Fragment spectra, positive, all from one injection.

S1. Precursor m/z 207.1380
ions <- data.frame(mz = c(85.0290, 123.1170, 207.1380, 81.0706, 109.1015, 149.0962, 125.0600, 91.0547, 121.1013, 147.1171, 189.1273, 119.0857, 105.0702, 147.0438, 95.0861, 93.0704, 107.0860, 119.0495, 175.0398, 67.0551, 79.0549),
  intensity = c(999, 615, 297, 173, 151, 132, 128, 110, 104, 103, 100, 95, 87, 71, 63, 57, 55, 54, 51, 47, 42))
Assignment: Composition C13H19O2+; not identified further. (p = 1.00). Energy setting: 27.5.
Peak formulas, by exact mass: 207.1380: precursor | 189.1273: C13H17O+ (H2O lost) | 149.0962: C10H13O+ (C3H6O lost) | 147.1171: C11H15+ (C2H4O2 lost) | 125.0600: C7H9O2+ (C6H10 lost) | 123.1170: C9H15+ (C4H4O2 lost) | 121.1013: C9H13+ (C4H6O2 lost) | 119.0857: C9H11+ (C4H8O2 lost) | 119.0495: C8H7O+ (C5H12O lost) | 109.1015: C8H13+ (C5H6O2 lost) | 107.0860: C8H11+ | 105.0702: C8H9+ | 95.0861: C7H11+ | 93.0704: C7H9+ | 91.0547: C7H7+ | 85.0290: C4H5O2+ | 81.0706: C6H9+ | 79.0549: C6H7+ | 67.0551: C5H7+

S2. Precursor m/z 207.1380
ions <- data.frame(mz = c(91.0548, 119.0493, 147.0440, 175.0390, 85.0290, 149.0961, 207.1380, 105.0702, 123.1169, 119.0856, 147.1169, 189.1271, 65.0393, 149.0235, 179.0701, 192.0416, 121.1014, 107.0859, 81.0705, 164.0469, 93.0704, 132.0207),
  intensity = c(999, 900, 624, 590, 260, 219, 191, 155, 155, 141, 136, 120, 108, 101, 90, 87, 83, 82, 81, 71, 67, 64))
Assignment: Composition C13H19O2+; not identified further. (p = 0.99). Energy setting: 27.5.
Peak formulas, by exact mass: 207.1380: precursor | 189.1271: C13H17O+ (H2O lost) | 149.0961: C10H13O+ (C3H6O lost) | 147.1169: C11H15+ (C2H4O2 lost) | 123.1169: C9H15+ (C4H4O2 lost) | 121.1014: C9H13+ (C4H6O2 lost) | 119.0856: C9H11+ (C4H8O2 lost) | 119.0493: C8H7O+ (C5H12O lost) | 107.0859: C8H11+ | 105.0702: C8H9+ | 93.0704: C7H9+ | 91.0548: C7H7+ | 85.0290: C4H5O2+ | 81.0705: C6H9+ | 65.0393: C5H5+

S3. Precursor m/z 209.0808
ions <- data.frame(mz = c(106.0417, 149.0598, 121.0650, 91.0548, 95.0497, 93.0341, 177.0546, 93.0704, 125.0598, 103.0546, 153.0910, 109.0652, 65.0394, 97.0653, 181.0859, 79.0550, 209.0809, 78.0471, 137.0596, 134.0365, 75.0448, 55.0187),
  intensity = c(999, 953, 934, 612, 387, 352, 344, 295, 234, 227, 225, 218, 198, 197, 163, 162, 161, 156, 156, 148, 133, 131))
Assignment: Composition C11H13O4+; not identified further. (p = 1.00). Energy setting: 27.5.
Peak formulas, by exact mass: 209.0809: precursor | 181.0859: C10H13O3+ (CO lost) | 177.0546: C10H9O3+ (CH4O lost) | 153.0910: C9H13O2+ (C2O2 lost) | 149.0598: C9H9O2+ (C2H4O2 lost) | 137.0596: C8H9O2+ (C3H4O2 lost) | 134.0365: C8H6O2+• | 125.0598: C7H9O2+ (C4H4O2 lost) | 121.0650: C8H9O+ (C3H4O3 lost) | 109.0652: C7H9O+ | 106.0417: C7H6O+• | 103.0546: C8H7+ | 97.0653: C6H9O+ | 95.0497: C6H7O+ | 93.0704: C7H9+ | 93.0341: C6H5O+ | 91.0548: C7H7+ | 79.0550: C6H7+ | 78.0471: C6H6+• | 75.0448: C3H7O2+ | 65.0394: C5H5+ | 55.0187: C3H3O+

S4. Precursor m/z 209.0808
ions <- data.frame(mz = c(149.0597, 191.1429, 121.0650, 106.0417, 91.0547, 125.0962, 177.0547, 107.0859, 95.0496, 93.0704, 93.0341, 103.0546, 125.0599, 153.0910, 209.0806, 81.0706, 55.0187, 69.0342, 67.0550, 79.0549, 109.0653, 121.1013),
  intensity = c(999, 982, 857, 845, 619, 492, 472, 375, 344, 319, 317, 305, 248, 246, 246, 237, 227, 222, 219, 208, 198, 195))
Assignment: Composition C11H13O4+; not identified further. (p = 1.00). Energy setting: 27.5.
Peak formulas, by exact mass: 209.0806: precursor | 177.0547: C10H9O3+ (CH4O lost) | 153.0910: C9H13O2+ (C2O2 lost) | 149.0597: C9H9O2+ (C2H4O2 lost) | 125.0962: C8H13O+ (C3O3 lost) | 125.0599: C7H9O2+ (C4H4O2 lost) | 121.1013: C9H13+ (C2O4 lost) | 121.0650: C8H9O+ (C3H4O3 lost) | 109.0653: C7H9O+ | 107.0859: C8H11+ | 106.0417: C7H6O+• | 103.0546: C8H7+ | 95.0496: C6H7O+ | 93.0704: C7H9+ | 93.0341: C6H5O+ | 91.0547: C7H7+ | 81.0706: C6H9+ | 79.0549: C6H7+ | 69.0342: C4H5O+ | 67.0550: C5H7+ | 55.0187: C3H3O+

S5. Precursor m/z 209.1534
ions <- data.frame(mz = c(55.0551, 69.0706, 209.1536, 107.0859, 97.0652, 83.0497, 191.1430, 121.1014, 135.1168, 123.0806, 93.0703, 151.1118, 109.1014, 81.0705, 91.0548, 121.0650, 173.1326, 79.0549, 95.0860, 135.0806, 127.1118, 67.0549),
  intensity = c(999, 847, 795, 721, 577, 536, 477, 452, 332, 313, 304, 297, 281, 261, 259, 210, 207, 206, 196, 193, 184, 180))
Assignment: Composition C13H21O2+; not identified further. (p = 1.00). Energy setting: 27.5.
Peak formulas, by exact mass: 209.1536: precursor | 191.1430: C13H19O+ (H2O lost) | 173.1326: C13H17+ (2 H2O lost) | 151.1118: C10H15O+ (C3H6O lost) | 135.1168: C10H15+ (C3H6O2 lost) | 135.0806: C9H11O+ (C4H10O lost) | 127.1118: C8H15O+ (C5H6O lost) | 123.0806: C8H11O+ (C5H10O lost) | 121.1014: C9H13+ (C4H8O2 lost) | 121.0650: C8H9O+ (C5H12O lost) | 109.1014: C8H13+ | 107.0859: C8H11+ | 97.0652: C6H9O+ | 95.0860: C7H11+ | 93.0703: C7H9+ | 91.0548: C7H7+ | 83.0497: C5H7O+ | 81.0705: C6H9+ | 79.0549: C6H7+ | 69.0706: C5H9+ | 67.0549: C5H7+ | 55.0551: C4H7+

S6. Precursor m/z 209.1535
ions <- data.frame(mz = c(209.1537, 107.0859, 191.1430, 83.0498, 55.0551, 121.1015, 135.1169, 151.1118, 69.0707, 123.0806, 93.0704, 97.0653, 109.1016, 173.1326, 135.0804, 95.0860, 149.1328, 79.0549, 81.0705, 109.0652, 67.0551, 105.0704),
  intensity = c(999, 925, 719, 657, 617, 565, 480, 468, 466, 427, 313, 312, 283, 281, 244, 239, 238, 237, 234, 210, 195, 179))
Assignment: Composition C13H21O2+; not identified further. (p = 1.00). Energy setting: 27.5.
Peak formulas, by exact mass: 209.1537: precursor | 191.1430: C13H19O+ (H2O lost) | 173.1326: C13H17+ (2 H2O lost) | 151.1118: C10H15O+ (C3H6O lost) | 149.1328: C11H17+ (C2H4O2 lost) | 135.1169: C10H15+ (C3H6O2 lost) | 135.0804: C9H11O+ (C4H10O lost) | 123.0806: C8H11O+ (C5H10O lost) | 121.1015: C9H13+ (C4H8O2 lost) | 109.1016: C8H13+ | 109.0652: C7H9O+ | 107.0859: C8H11+ | 105.0704: C8H9+ | 97.0653: C6H9O+ | 95.0860: C7H11+ | 93.0704: C7H9+ | 83.0498: C5H7O+ | 81.0705: C6H9+ | 79.0549: C6H7+ | 69.0707: C5H9+ | 67.0551: C5H7+ | 55.0551: C4H7+

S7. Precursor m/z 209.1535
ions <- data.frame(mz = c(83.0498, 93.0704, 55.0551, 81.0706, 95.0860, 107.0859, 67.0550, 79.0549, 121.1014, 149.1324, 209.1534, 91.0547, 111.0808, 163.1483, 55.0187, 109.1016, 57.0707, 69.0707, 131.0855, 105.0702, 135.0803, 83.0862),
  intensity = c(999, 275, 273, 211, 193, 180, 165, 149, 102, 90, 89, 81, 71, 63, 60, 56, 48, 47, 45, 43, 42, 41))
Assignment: Composition C13H21O2+; not identified further. (p = 1.00). Energy setting: 27.5.
Peak formulas, by exact mass: 209.1534: precursor | 163.1483: C12H19+ (CH2O2 lost) | 149.1324: C11H17+ (C2H4O2 lost) | 135.0803: C9H11O+ (C4H10O lost) | 131.0855: C10H11+ (C3H10O2 lost) | 121.1014: C9H13+ (C4H8O2 lost) | 111.0808: C7H11O+ (C6H10O lost) | 109.1016: C8H13+ | 107.0859: C8H11+ | 105.0702: C8H9+ | 95.0860: C7H11+ | 93.0704: C7H9+ | 91.0547: C7H7+ | 83.0862: C6H11+ | 83.0498: C5H7O+ | 81.0706: C6H9+ | 79.0549: C6H7+ | 69.0707: C5H9+ | 67.0550: C5H7+ | 57.0707: C4H9+ | 55.0551: C4H7+ | 55.0187: C3H3O+

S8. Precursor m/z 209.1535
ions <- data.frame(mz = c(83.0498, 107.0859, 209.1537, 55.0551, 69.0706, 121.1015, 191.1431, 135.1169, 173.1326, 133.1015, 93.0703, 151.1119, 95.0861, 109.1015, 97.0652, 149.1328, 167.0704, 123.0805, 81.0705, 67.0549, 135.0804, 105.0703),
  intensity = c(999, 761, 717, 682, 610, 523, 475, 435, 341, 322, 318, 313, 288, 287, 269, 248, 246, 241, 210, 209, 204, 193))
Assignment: Composition C13H21O2+; not identified further. (p = 1.00). Energy setting: 27.5.
Peak formulas, by exact mass: 209.1537: precursor | 191.1431: C13H19O+ (H2O lost) | 173.1326: C13H17+ (2 H2O lost) | 151.1119: C10H15O+ (C3H6O lost) | 149.1328: C11H17+ (C2H4O2 lost) | 135.1169: C10H15+ (C3H6O2 lost) | 135.0804: C9H11O+ (C4H10O lost) | 133.1015: C10H13+ (C3H8O2 lost) | 123.0805: C8H11O+ (C5H10O lost) | 121.1015: C9H13+ (C4H8O2 lost) | 109.1015: C8H13+ | 107.0859: C8H11+ | 105.0703: C8H9+ | 97.0652: C6H9O+ | 95.0861: C7H11+ | 93.0703: C7H9+ | 83.0498: C5H7O+ | 81.0705: C6H9+ | 69.0706: C5H9+ | 67.0549: C5H7+ | 55.0551: C4H7+

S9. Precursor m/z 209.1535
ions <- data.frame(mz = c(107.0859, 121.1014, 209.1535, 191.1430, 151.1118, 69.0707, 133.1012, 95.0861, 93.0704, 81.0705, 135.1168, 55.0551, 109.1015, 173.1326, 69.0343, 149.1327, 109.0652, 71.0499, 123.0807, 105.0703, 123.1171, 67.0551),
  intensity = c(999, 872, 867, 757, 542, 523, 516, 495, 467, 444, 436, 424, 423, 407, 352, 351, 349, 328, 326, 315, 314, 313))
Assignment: Composition C13H21O2+; not identified further. (p = 1.00). Energy setting: 27.5.
Peak formulas, by exact mass: 209.1535: precursor | 191.1430: C13H19O+ (H2O lost) | 173.1326: C13H17+ (2 H2O lost) | 151.1118: C10H15O+ (C3H6O lost) | 149.1327: C11H17+ (C2H4O2 lost) | 135.1168: C10H15+ (C3H6O2 lost) | 133.1012: C10H13+ (C3H8O2 lost) | 123.1171: C9H15+ (C4H6O2 lost) | 123.0807: C8H11O+ (C5H10O lost) | 121.1014: C9H13+ (C4H8O2 lost) | 109.1015: C8H13+ | 109.0652: C7H9O+ | 107.0859: C8H11+ | 105.0703: C8H9+ | 95.0861: C7H11+ | 93.0704: C7H9+ | 81.0705: C6H9+ | 71.0499: C4H7O+ | 69.0707: C5H9+ | 69.0343: C4H5O+ | 67.0551: C5H7+ | 55.0551: C4H7+

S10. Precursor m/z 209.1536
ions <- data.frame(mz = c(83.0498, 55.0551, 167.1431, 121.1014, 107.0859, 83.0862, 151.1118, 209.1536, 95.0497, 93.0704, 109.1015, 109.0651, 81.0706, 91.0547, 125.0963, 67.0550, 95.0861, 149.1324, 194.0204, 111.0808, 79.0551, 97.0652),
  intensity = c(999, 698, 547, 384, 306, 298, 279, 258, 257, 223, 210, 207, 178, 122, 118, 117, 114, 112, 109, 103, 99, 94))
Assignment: Composition C13H21O2+; not identified further. (p = 1.00). Energy setting: 27.5.
Peak formulas, by exact mass: 209.1536: precursor | 167.1431: C11H19O+ (C2H2O lost) | 151.1118: C10H15O+ (C3H6O lost) | 149.1324: C11H17+ (C2H4O2 lost) | 125.0963: C8H13O+ (C5H8O lost) | 121.1014: C9H13+ (C4H8O2 lost) | 111.0808: C7H11O+ (C6H10O lost) | 109.1015: C8H13+ | 109.0651: C7H9O+ | 107.0859: C8H11+ | 97.0652: C6H9O+ | 95.0861: C7H11+ | 95.0497: C6H7O+ | 93.0704: C7H9+ | 91.0547: C7H7+ | 83.0862: C6H11+ | 83.0498: C5H7O+ | 81.0706: C6H9+ | 79.0551: C6H7+ | 67.0550: C5H7+ | 55.0551: C4H7+

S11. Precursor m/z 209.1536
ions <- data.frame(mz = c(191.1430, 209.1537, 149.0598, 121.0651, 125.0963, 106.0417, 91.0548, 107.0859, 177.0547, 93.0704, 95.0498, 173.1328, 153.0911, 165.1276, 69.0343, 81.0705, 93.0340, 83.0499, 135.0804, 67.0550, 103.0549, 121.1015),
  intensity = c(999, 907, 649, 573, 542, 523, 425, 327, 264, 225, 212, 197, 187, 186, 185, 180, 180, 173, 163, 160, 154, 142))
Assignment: Ion C13H21O2+, likely [M+H]+ of C13H20O2; structure open. (p = 0.91). Energy setting: 27.5.
Peak formulas, by exact mass: 209.1537: precursor | 191.1430: C13H19O+ (H2O lost) | 173.1328: C13H17+ (2 H2O lost) | 165.1276: C11H17O+ (C2H4O lost) | 153.0911: C9H13O2+ (C4H8 lost) | 135.0804: C9H11O+ (C4H10O lost) | 125.0963: C8H13O+ (C5H8O lost) | 121.1015: C9H13+ (C4H8O2 lost) | 121.0651: C8H9O+ (C5H12O lost) | 107.0859: C8H11+ | 106.0417: C7H6O+• | 103.0549: C8H7+ | 95.0498: C6H7O+ | 93.0704: C7H9+ | 93.0340: C6H5O+ | 91.0548: C7H7+ | 83.0499: C5H7O+ | 81.0705: C6H9+ | 69.0343: C4H5O+ | 67.0550: C5H7+

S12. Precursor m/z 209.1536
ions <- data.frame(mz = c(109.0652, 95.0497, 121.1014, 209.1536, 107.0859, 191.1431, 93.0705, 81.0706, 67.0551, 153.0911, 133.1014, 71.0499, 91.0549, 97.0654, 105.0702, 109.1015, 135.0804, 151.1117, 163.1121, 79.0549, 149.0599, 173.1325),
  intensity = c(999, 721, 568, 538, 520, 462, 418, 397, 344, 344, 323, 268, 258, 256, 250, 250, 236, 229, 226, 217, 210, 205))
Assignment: Composition C13H21O2+; not identified further. (p = 1.00). Energy setting: 27.5.
Peak formulas, by exact mass: 209.1536: precursor | 191.1431: C13H19O+ (H2O lost) | 173.1325: C13H17+ (2 H2O lost) | 163.1121: C11H15O+ (C2H6O lost) | 153.0911: C9H13O2+ (C4H8 lost) | 151.1117: C10H15O+ (C3H6O lost) | 135.0804: C9H11O+ (C4H10O lost) | 133.1014: C10H13+ (C3H8O2 lost) | 121.1014: C9H13+ (C4H8O2 lost) | 109.1015: C8H13+ | 109.0652: C7H9O+ | 107.0859: C8H11+ | 105.0702: C8H9+ | 97.0654: C6H9O+ | 95.0497: C6H7O+ | 93.0705: C7H9+ | 91.0549: C7H7+ | 81.0706: C6H9+ | 79.0549: C6H7+ | 71.0499: C4H7O+ | 67.0551: C5H7+

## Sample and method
Organism listed for the study: Artocarpus heterophyllus
MS platform: Q Exactive
Data set: Reference metabolome of Artocarpus heterophyllus, several tissues, redundant spectra removed
